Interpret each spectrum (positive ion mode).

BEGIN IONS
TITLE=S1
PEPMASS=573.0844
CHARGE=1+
573.0844 100 C24H22NaO15+ precursor
325.0313 32 C15H10NaO7+
529.0946 22 C23H22NaO13+ (CO2 lost)
271.0419 19 C9H12NaO8+
487.0833 9 C21H20NaO12+ (C3H2O3 lost)
324.0243 8 C15H9NaO7+•
227.0524 8 C8H12NaO6+
167.0312 2 C6H8NaO4+
185.0413 1 C6H10NaO5+
555.0737 1 C24H20NaO14+ (H2O lost)
335.7411 1
366.0578 1
163.0389 1
511.0923 1
501.0906 1
119.9410 1
END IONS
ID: Formula C24H22O15, ion [M+Na]+. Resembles Quercetin 3-O-malonylglucoside (O=C(O)CC(=O)OCC1OC(Oc2c(-c3ccc(O)c(O)c3)oc3cc(O)cc(O)c3c2=O)C(O)C(O)C1O) but not peak for peak; possibly an isomer. Class: Phenylpropanoids and polyketides > Flavonoids. Retention 4.7 min.

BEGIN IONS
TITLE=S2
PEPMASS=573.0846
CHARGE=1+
573.0841 100 C24H22NaO15+ precursor
325.0312 32 C15H10NaO7+
271.0419 26 C9H12NaO8+
529.0944 25 C23H22NaO13+ (CO2 lost)
227.0523 11 C8H12NaO6+
324.0237 8 C15H9NaO7+•
487.0848 8 C21H20NaO12+ (C3H2O3 lost)
411.2352 2
185.0419 2 C6H10NaO5+
167.0319 2 C6H8NaO4+
163.0396 1
347.0949 1
511.0842 1
374.1698 1
209.0403 1
112.0252 1
91.9655 1
131.8936 1
END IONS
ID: Level 3: C24H22O15 | [M+Na]+ | Quercetin 3-O-malonylglucoside or isomer | O=C(O)CC(=O)OCC1OC(Oc2c(-c3ccc(O)c(O)c3)oc3cc(O)cc(O)c3c2=O)C(O)C(O)C1O. Belongs to Phenylpropanoids and polyketides > Flavonoids. Retention 4.7 min.

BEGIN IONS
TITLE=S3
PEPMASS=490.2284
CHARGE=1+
207.1377 100 C13H19O2+
165.1272 34 C11H17O+
149.0960 27 C10H13O+
151.0752 25 C9H11O2+
127.0391 23 C6H7O3+
189.1269 18 C13H17O+
123.0805 18 C8H11O+
109.0650 18 C7H9O+
225.1482 16 C13H21O3+
147.1167 16 C11H15+
85.0288 15 C4H5O2+
179.1429 14 C12H19O+
167.1066 14 C10H15O2+
107.0857 11 C8H11+
105.0185 11 C3H5O4+
145.0494 8 C6H9O4+
183.1377 8 C11H19O2+
109.0283 8 C6H5O2+
END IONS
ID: C22H36NO11+; most likely C22H32O11 as [M+NH4]+. No structure assigned. Retention 4.8 min.

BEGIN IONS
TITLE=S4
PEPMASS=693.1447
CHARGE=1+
179.0337 100 C9H7O4+
123.0441 95 C7H7O2+
303.0496 57 C15H11O7+
221.0442 39 C11H9O5+
285.0389 27 C15H9O6+
327.0494 15 C17H11O7+
315.0495 15 C16H11O7+
239.0546 6 C11H11O6+
287.0546 6 C15H11O6+
455.0976 5 C23H19O10+
693.1421 5 C34H29O16+ precursor
437.0869 5 C23H17O9+
377.0667 5 C21H13O7+
197.0439 5 C9H9O5+
261.0383 5
259.0589 4
269.0448 2
205.0495 2
END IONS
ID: C34H29O16+; most likely C34H28O16 as [M+H]+. No structure assigned. Retention 4.8 min.

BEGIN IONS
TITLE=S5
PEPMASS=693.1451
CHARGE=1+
179.0337 100 C9H7O4+
123.0441 85 C7H7O2+
303.0498 53 C15H11O7+
197.0443 34 C9H9O5+
221.0441 33 C11H9O5+
285.0392 27 C15H9O6+
601.0986 21 C31H21O13+ (C3H8O3 lost)
327.0494 18 C17H11O7+
633.1220 18 C32H25O14+ (C2H4O2 lost)
315.0499 15 C16H11O7+
287.0555 10 C15H11O6+
155.0338 8 C7H7O4+
437.0867 7 C23H17O9+
239.0544 6 C11H11O6+
583.0820 5
259.0602 5 C14H11O5+
693.1436 5 C34H29O16+ precursor
163.0385 5 C9H7O3+
END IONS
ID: C34H29O16+; most likely C34H28O16 as [M+H]+. No structure assigned. Retention 4.8 min.

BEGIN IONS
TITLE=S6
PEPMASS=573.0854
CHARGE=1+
573.0845 100 C24H22NaO15+ precursor
271.0420 40 C9H12NaO8+
325.0312 23 C15H10NaO7+
529.0941 18 C23H22NaO13+ (CO2 lost)
324.0244 10 C15H9NaO7+•
227.0529 8 C8H12NaO6+
127.0003 6 C3H4NaO4+
167.0312 5 C6H8NaO4+
487.0843 5 C21H20NaO12+ (C3H2O3 lost)
411.2343 3
555.2765 2
529.0186 2
325.0666 2
469.0735 1
353.9206 1
END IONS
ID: Level 3: C24H22O15 | [M+Na]+ | Quercetin 3-O-malonylglucoside or isomer | O=C(O)CC(=O)OCC1OC(Oc2c(-c3ccc(O)c(O)c3)oc3cc(O)cc(O)c3c2=O)C(O)C(O)C1O. Compound class: Phenylpropanoids and polyketides > Flavonoids. Retention 4.8 min.

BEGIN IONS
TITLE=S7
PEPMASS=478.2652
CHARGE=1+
177.1636 100 C13H21+
121.1012 29 C9H13+
195.1741 21 C13H23O+
137.1324 20 C10H17+
107.0858 15 C8H11+
135.1168 10 C10H15+
95.0860 10 C7H11+
105.0185 9 C3H5O4+
127.0388 5 C6H7O3+
145.0497 5 C6H9O4+
149.1324 4
139.1115 3
123.1170 3
109.1014 3
83.0861 3
231.0492 3
85.0288 3
249.0607 3
END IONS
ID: C22H40NO10+; most likely C22H36O10 as [M+NH4]+. No structure assigned. Retention 4.8 min.

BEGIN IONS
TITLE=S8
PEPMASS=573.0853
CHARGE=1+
573.0847 100 C24H22NaO15+ precursor
271.0421 38 C9H12NaO8+
325.0317 23 C15H10NaO7+
529.0940 16 C23H22NaO13+ (CO2 lost)
324.0237 9 C15H9NaO7+•
227.0520 7 C8H12NaO6+
127.0001 5 C3H4NaO4+
487.0835 4 C21H20NaO12+ (C3H2O3 lost)
167.0308 3 C6H8NaO4+
317.1122 2
469.0711 2
411.2330 2
481.4294 2
END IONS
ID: C24H22O15, [M+Na]+: Quercetin 3-O-malonylglucoside or an isomer (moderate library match). Oc1cc(O)cc2oc(-c3ccc(O)c(O)c3)c(OC3OC(COC(=O)CC(=O)O)C(O)C(O)C3O)c(=O)c12. Compound class: Flavonoids. Retention 4.8 min.

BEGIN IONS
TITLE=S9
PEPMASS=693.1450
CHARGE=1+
197.0442 100 C9H9O5+
179.0337 74 C9H7O4+
601.0970 72 C31H21O13+ (C3H8O3 lost)
633.1223 66 C32H25O14+ (C2H4O2 lost)
155.0337 24 C7H7O4+
583.0875 15 C31H19O12+ (C3H10O4 lost)
123.0443 9 C7H7O2+
437.0866 7 C23H17O9+
419.0734 7
405.0572 6
303.0499 6 C15H11O7+
285.0396 6 C15H9O6+
221.0447 5 C11H9O5+
615.1130 5 C32H23O13+ (C2H6O3 lost)
199.0392 4 C12H7O3+
361.0725 4
407.0754 3
425.0868 3
END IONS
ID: C34H29O16+; most likely C34H28O16 as [M+H]+. No structure assigned. Retention 4.9 min.

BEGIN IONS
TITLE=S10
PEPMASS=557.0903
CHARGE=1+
557.0897 100 C24H22NaO14+ precursor
271.0420 32 C9H12NaO8+
513.0998 19 C23H22NaO12+ (CO2 lost)
309.0367 17 C15H10NaO6+
227.0523 11 C8H12NaO6+
308.0287 8 C15H9NaO6+•
471.0895 7 C21H20NaO11+ (C3H2O3 lost)
185.0417 3 C6H10NaO5+
395.2406 3
495.0915 2
309.0009 1
539.0795 1
137.0586 1
315.1325 1
313.2670 1
109.8836 1
179.8101 1
540.5727 1
END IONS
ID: C24H22NaO14+; most likely C24H22O14 as [M+Na]+. No structure assigned. Likely class: Flavonoids. Retention 4.9 min.
Possible structures for C24H22O14 [M+Na]+ (probability): 0.49 UNII-Y21Y84KXUM, O=C(O)CC(=O)OCC1OC(Oc2c(-c3ccc(O)cc3)oc3cc(O)cc(O)c3c2=O)C(O)C(O)C1O; 0.13 O=C(O)CC(=O)OC1C(O)C(CO)OC(Oc2c(-c3ccc(O)cc3)oc3cc(O)cc(O)c3c2=O)C1O; 0.11 O=C(O)CC(=O)OC1C(CO)OC(Oc2c(-c3ccc(O)cc3)oc3cc(O)cc(O)c3c2=O)C(O)C1O; 0.27 none of these

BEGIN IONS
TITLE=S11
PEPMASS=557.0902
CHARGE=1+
557.0895 100 C24H22NaO14+ precursor
271.0419 29 C9H12NaO8+
309.0366 18 C15H10NaO6+
513.0993 17 C23H22NaO12+ (CO2 lost)
227.0524 12 C8H12NaO6+
471.0889 7 C21H20NaO11+ (C3H2O3 lost)
308.0278 7
185.0418 2 C6H10NaO5+
395.2386 2
163.0750 2 C10H11O2+
377.2213 2
495.0877 2
253.0331 1
84.0810 1
131.0482 1
377.2777 1
413.6597 1
137.0602 1
END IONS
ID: C24H22NaO14+; most likely C24H22O14 as [M+Na]+. No structure assigned. Likely class: Flavonoids. Retention 4.9 min.
Possible structures for C24H22O14 [M+Na]+ (probability): 0.49 UNII-Y21Y84KXUM, O=C(O)CC(=O)OCC1OC(Oc2c(-c3ccc(O)cc3)oc3cc(O)cc(O)c3c2=O)C(O)C(O)C1O; 0.13 O=C(O)CC(=O)OC1C(O)C(CO)OC(Oc2c(-c3ccc(O)cc3)oc3cc(O)cc(O)c3c2=O)C1O; 0.11 O=C(O)CC(=O)OC1C(CO)OC(Oc2c(-c3ccc(O)cc3)oc3cc(O)cc(O)c3c2=O)C(O)C1O; 0.27 none of these

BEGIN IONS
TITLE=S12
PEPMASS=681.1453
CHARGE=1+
197.0442 100 C9H9O5+
179.0337 54 C9H7O4+
221.0441 24 C11H9O5+
155.0337 24 C7H7O4+
259.0598 13 C14H11O5+
485.1077 13 C24H21O11+ (C9H8O5 lost)
437.0862 8 C23H17O9+
231.0647 5 C13H11O4+
289.0703 3
467.0968 3
455.0969 3
153.0546 2
377.0653 2
217.0497 2
311.0538 2
247.0600 2
241.0491 2
341.0653 1
END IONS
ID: C33H29O16+; most likely C33H28O16 as [M+H]+. No structure assigned. Retention 4.9 min.

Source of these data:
Organism: Dryopteris
Mass spectrometer: Orbitrap Fusion
Setting: botanical garden, adult live plants
Material: leaf
Project: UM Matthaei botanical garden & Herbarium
Keywords: Plant peptides
Repository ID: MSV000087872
